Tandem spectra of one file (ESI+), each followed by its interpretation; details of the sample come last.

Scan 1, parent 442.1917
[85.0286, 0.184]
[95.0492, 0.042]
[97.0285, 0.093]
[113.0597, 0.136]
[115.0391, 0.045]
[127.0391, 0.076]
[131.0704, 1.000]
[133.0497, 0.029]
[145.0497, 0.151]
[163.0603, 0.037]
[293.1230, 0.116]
Ion C17H32NO12+, likely [M+NH4]+ of C17H28O12; structure open. RT = 0.6 min.
Peak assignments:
  85.0286: C4H5O2+
  95.0492: C6H7O+
  97.0285: C5H5O2+
  113.0597: C6H9O2+
  115.0391: C5H7O3+
  127.0391: C6H7O3+
  131.0704: C6H11O3+
  145.0497: C6H9O4+
  293.1230: C12H21O8+

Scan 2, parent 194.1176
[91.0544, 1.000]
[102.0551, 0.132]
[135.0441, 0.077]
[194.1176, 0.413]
Composition C11H16NO2+; not identified further. RT = 0.6 min.
Peak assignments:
  91.0544: C7H7+
  102.0551: C4H8NO2+
  135.0441: C8H7O2+
  194.1176: C11H16NO2+ (precursor)

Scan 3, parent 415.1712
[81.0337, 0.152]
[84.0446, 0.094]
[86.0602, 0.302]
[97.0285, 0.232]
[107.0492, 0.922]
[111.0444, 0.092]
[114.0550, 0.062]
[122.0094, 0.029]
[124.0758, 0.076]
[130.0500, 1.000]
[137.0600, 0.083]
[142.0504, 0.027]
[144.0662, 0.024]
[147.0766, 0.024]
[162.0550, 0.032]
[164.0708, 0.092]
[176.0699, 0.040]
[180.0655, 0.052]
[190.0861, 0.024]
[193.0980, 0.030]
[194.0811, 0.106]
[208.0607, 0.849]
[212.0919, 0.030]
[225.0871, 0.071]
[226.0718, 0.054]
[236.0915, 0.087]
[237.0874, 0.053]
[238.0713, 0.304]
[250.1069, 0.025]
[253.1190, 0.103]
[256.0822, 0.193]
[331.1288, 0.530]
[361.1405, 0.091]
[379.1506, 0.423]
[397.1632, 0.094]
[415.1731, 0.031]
Ion C18H27N2O9+, likely [M+H]+ of C18H26N2O9; structure open. Class: Carboxylic acids and derivatives. RT = 0.6 min.
Peak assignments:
  81.0337: C5H5O+
  84.0446: C4H6NO+
  86.0602: C4H8NO+
  97.0285: C5H5O2+
  107.0492: C7H7O+
  111.0444: C6H7O2+
  114.0550: C5H8NO2+
  124.0758: C7H10NO+
  130.0500: C5H8NO3+
  137.0600: C8H9O2+
  164.0708: C9H10NO2+
  176.0699: C10H10NO2+
  180.0655: C9H10NO3+
  194.0811: C10H12NO3+
  208.0607: C10H10NO4+
  225.0871: C10H13N2O4+
  226.0718: C10H12NO5+
  236.0915: C12H14NO4+
  237.0874: C11H13N2O4+
  238.0713: C11H12NO5+
  253.1190: C12H17N2O4+
  256.0822: C11H14NO6+
  331.1288: C17H19N2O5+
  361.1405: C18H21N2O6+
  379.1506: C18H23N2O7+
  415.1731: C18H27N2O9+ (precursor)

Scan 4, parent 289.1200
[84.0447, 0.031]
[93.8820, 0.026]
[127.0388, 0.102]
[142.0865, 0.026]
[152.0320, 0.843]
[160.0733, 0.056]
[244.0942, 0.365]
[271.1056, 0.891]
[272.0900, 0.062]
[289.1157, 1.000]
No annotation. RT = 0.7 min

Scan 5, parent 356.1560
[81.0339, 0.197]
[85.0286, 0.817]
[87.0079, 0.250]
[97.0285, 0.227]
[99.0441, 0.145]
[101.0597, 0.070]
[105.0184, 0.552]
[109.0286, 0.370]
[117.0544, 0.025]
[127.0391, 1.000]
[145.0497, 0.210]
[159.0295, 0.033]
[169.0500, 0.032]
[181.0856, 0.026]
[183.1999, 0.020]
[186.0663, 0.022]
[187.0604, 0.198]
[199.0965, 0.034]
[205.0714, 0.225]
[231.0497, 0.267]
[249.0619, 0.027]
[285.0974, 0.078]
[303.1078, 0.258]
Ion C13H26NO10+, likely [M+NH4]+ of C13H22O10; structure open. RT = 0.9 min.
Peak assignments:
  81.0339: C5H5O+
  85.0286: C4H5O2+
  87.0079: C3H3O3+
  97.0285: C5H5O2+
  99.0441: C5H7O2+
  101.0597: C5H9O2+
  105.0184: C3H5O4+
  109.0286: C6H5O2+
  127.0391: C6H7O3+
  145.0497: C6H9O4+
  187.0604: C8H11O5+
  205.0714: C8H13O6+
  285.0974: C13H17O7+
  303.1078: C13H19O8+

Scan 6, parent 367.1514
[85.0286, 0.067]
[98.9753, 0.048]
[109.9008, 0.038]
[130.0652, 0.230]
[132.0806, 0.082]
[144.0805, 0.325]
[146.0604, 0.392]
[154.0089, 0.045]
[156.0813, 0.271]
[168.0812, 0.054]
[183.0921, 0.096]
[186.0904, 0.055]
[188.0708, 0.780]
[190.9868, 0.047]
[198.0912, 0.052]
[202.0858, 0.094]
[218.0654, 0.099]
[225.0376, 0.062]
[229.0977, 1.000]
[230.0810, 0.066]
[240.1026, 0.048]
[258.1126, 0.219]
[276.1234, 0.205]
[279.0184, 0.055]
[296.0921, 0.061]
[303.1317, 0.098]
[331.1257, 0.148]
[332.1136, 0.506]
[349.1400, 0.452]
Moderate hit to 1-beta-D-Glucopyranosyl-L-tryptophan, C1(n2cc(CC(N)C(=O)O)c3ccccc32)OC(CO)C(O)C(O)C1O; C17H22N2O7 as [M+H]+. The formula is firmer than the structure. Compound class: Nucleosides, nucleotides, and analogues > Nucleoside and nucleotide analogues. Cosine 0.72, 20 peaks. RT = 0.9 min.
Peak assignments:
  85.0286: C4H5O2+
  130.0652: C9H8N+
  132.0806: C9H10N+
  144.0805: C10H10N+
  146.0604: C9H8NO+
  156.0813: C11H10N+
  168.0812: C12H10N+
  183.0921: C12H11N2+
  188.0708: C11H10NO2+
  198.0912: C13H12NO+
  202.0858: C12H12NO2+
  218.0654: C8H12NO6+
  229.0977: C13H13N2O2+
  230.0810: C13H12NO3+
  240.1026: C15H14NO2+
  258.1126: C15H16NO3+
  276.1234: C15H18NO4+
  332.1136: C17H18NO6+

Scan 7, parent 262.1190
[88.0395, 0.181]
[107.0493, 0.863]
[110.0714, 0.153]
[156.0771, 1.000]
Ion C13H16N3O3+, likely [M+H]+ of C13H15N3O3; structure open. Class: Carboxylic acids and derivatives. RT = 1.0 min.
Peak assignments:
  88.0395: C3H6NO2+
  107.0493: C7H7O+
  110.0714: C5H8N3+
  156.0771: C6H10N3O2+

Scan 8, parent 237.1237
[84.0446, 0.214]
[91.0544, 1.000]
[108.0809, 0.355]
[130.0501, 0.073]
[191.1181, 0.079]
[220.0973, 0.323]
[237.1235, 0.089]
Ion C12H17N2O3+, likely [M+H]+ of C12H16N2O3; structure open. Class: Carboxylic acids and derivatives. RT = 1.1 min.
Possible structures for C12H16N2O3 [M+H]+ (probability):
  2-amino-5-(benzylamino)-5-oxopentanoic acid, NC(CCC(=O)NCc1ccccc1)C(=O)O (in silico) 0.22
  none of these 0.78
Peak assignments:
  84.0446: C4H6NO+
  91.0544: C7H7+
  108.0809: C7H10N+
  130.0501: C5H8NO3+
  191.1181: C11H15N2O+
  220.0973: C12H14NO3+
  237.1235: C12H17N2O3+ (precursor)

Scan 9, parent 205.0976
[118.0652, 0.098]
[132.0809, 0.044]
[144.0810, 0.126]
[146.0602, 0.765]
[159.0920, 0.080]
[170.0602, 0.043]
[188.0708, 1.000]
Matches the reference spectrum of Tryptophan. Formula C11H12N2O2, ion [M+H]+, structure NC(Cc1c[nH]c2ccccc12)C(=O)O. The spectrum does not separate it from O=C(O)CNCc1c[nH]c2ccccc12. (Indoles and derivatives). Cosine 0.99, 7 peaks. RT = 1.1 min.
Peak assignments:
  118.0652: C8H8N+
  132.0809: C9H10N+
  144.0810: C10H10N+
  146.0602: C9H8NO+
  159.0920: C10H11N2+
  170.0602: C11H8NO+
  188.0708: C11H10NO2+

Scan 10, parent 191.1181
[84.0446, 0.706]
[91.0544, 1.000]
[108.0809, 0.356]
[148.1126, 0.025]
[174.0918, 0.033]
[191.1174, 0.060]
Ion C11H15N2O+, likely [M+H]+ of C11H14N2O; structure open. RT = 1.3 min.
Peak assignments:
  84.0446: C4H6NO+
  91.0544: C7H7+
  108.0809: C7H10N+
  191.1174: C11H15N2O+ (precursor)

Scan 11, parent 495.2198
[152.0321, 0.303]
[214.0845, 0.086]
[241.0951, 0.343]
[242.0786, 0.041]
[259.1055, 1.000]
Composition C24H32N4NaO6+; not identified further. Class: Carboxylic acids and derivatives. RT = 1.3 min.
Peak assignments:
  152.0321: C5H7NNaO3+
  214.0845: C11H13NNaO2+
  241.0951: C12H14N2NaO2+
  242.0786: C12H13NNaO3+
  259.1055: C12H16N2NaO3+

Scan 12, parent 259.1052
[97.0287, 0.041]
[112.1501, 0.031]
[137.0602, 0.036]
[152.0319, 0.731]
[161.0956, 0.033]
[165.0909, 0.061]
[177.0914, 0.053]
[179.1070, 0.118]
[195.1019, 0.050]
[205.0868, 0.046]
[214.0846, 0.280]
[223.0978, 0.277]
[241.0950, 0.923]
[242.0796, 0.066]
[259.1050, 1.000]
Ion C12H16N2NaO3+, likely [M+Na]+ of C12H16N2O3; structure open. Class: Carboxylic acids and derivatives. RT = 1.4 min.
Possible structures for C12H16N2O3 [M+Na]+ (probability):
  2-amino-5-(benzylamino)-5-oxopentanoic acid, NC(CCC(=O)NCc1ccccc1)C(=O)O (in silico) 0.13
  2-amino-5-(4-methylanilino)-5-oxopentanoic acid, Cc1ccc(NC(=O)CCC(N)C(=O)O)cc1 0.12
  none of these 0.75
Peak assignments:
  97.0287: C5H5O2+
  152.0319: C5H7NNaO3+
  165.0909: C10H13O2+
  177.0914: C11H13O2+
  179.1070: C11H15O2+
  195.1019: C11H15O3+
  205.0868: C12H13O3+
  214.0846: C11H13NNaO2+
  241.0950: C12H14N2NaO2+
  242.0796: C12H13NNaO3+
  259.1050: C12H16N2NaO3+ (precursor)

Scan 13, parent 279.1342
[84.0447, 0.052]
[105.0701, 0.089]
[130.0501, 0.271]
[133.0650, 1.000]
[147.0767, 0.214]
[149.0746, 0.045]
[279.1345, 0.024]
Ion C14H19N2O4+, likely [M+H]+ of C14H18N2O4; structure open. Class: Carboxylic acids and derivatives. RT = 1.4 min.
Possible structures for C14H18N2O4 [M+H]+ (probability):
  NC(=O)CCC(NCC=Cc1ccc(O)cc1)C(=O)O (in silico) 0.08
  NC(CCC(=O)NC1CCOc2ccccc21)C(=O)O (in silico) 0.05
  none of these 0.87
Peak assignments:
  84.0447: C4H6NO+
  105.0701: C8H9+
  130.0501: C5H8NO3+
  133.0650: C9H9O+
  147.0767: C5H11N2O3+
  279.1345: C14H19N2O4+ (precursor)

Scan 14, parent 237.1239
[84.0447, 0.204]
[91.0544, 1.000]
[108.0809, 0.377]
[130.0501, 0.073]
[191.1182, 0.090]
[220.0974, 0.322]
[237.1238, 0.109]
Ion C12H17N2O3+, likely [M+H]+ of C12H16N2O3; structure open. Class: Carboxylic acids and derivatives. RT = 1.5 min.
Possible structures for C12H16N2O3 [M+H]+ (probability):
  2-amino-5-(benzylamino)-5-oxopentanoic acid, NC(CCC(=O)NCc1ccccc1)C(=O)O (in silico) 0.22
  none of these 0.78
Peak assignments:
  84.0447: C4H6NO+
  91.0544: C7H7+
  108.0809: C7H10N+
  130.0501: C5H8NO3+
  191.1182: C11H15N2O+
  220.0974: C12H14NO3+
  237.1238: C12H17N2O3+ (precursor)

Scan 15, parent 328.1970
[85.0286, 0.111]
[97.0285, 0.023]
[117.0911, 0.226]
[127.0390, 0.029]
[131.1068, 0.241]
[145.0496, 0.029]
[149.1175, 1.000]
Ion C13H30NO8+, likely [M+NH4]+ of C13H26O8; structure open. RT = 1.5 min.
Peak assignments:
  85.0286: C4H5O2+
  117.0911: C6H13O2+
  131.1068: C7H15O2+
  149.1175: C7H17O3+

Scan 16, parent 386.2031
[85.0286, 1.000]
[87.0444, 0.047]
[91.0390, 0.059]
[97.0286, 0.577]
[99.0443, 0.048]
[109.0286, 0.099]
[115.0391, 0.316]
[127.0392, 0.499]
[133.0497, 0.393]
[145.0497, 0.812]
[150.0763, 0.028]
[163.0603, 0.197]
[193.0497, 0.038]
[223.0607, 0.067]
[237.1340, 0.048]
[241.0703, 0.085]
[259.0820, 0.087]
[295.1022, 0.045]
Ion C15H32NO10+, likely [M+NH4]+ of C15H28O10; structure open. RT = 1.5 min.
Possible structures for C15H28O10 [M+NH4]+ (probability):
  CCCCOC1OC(COC2OCC(O)C(O)C2O)C(O)C(O)C1O (in silico) 0.07
  CCC(C)OC1OC(COC2OCC(O)C(O)C2O)C(O)C(O)C1O (in silico) 0.05
  CC(C)COC1OC(COC2OCC(O)C(O)C2O)C(O)C(O)C1O (in silico) 0.04
  none of these 0.84
Peak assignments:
  85.0286: C4H5O2+
  87.0444: C4H7O2+
  91.0390: C3H7O3+
  97.0286: C5H5O2+
  99.0443: C5H7O2+
  109.0286: C6H5O2+
  115.0391: C5H7O3+
  127.0392: C6H7O3+
  133.0497: C5H9O4+
  145.0497: C6H9O4+
  163.0603: C6H11O5+
  237.1340: C10H21O6+

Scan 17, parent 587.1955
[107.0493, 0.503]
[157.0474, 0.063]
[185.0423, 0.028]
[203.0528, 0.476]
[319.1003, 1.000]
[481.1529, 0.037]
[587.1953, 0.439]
Ion C24H36NaO15+, likely [M+Na]+ of C24H36O15; structure open. Class: Fatty Acyls. RT = 1.5 min.
Possible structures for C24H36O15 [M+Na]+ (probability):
  CC(C)(OC1OC(CO)C(O)C(O)C1O)C(O)C(=O)OCc1ccc(OC2OC(CO)C(O)C(O)C2O)cc1 0.45
  CC(C)(O)C(OC1OC(CO)C(O)C(O)C1O)C(=O)OCc1ccc(OC2OC(CO)C(O)C(O)C2O)cc1 (in silico) 0.03
  none of these 0.52
Peak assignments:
  107.0493: C7H7O+
  157.0474: C5H10NaO4+
  203.0528: C6H12NaO6+
  319.1003: C11H20NaO9+
  587.1953: C24H36NaO15+ (precursor)

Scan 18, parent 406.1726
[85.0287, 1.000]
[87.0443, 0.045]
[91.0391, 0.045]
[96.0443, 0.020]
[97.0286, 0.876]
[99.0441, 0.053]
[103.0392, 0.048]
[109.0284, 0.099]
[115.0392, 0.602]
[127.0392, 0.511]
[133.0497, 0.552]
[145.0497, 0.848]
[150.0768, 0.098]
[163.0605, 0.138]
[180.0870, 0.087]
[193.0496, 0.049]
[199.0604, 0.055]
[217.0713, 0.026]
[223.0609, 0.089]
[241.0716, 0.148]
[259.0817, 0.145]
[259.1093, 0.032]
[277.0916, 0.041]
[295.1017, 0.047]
Ion C17H28NO10+, likely [M+NH4]+ of C17H24O10; structure open. RT = 1.6 min.
Possible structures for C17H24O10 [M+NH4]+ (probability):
  OC1COC(OCC2OC(Oc3ccccc3)C(O)C(O)C2O)C(O)C1O 0.43
  OCC1OC(OCC2OC(Oc3ccccc3)C(O)C(O)C2O)C(O)C1O 0.22
  OCC1(O)COC(OCC2OC(Oc3ccccc3)C(O)C(O)C2O)C1O 0.04
  none of these 0.31
Peak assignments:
  85.0287: C4H5O2+
  87.0443: C4H7O2+
  91.0391: C3H7O3+
  97.0286: C5H5O2+
  99.0441: C5H7O2+
  103.0392: C4H7O3+
  109.0284: C6H5O2+
  115.0392: C5H7O3+
  127.0392: C6H7O3+
  133.0497: C5H9O4+
  145.0497: C6H9O4+
  150.0768: C5H12NO4+
  163.0605: C6H11O5+
  180.0870: C6H14NO5+
  193.0496: C10H9O4+
  199.0604: C9H11O5+
  223.0609: C11H11O5+
  241.0716: C11H13O6+
  259.0817: C11H15O7+
  277.0916: C11H17O8+
  295.1017: C11H19O9+

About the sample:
Organism: Cucumis melo
MS platform: Q Exactive
Preparation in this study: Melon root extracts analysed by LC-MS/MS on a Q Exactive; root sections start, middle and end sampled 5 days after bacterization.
Material: root, middle section
Time: 5 days
Treatment: uninoculated control
Data set: bacterized roots
Repository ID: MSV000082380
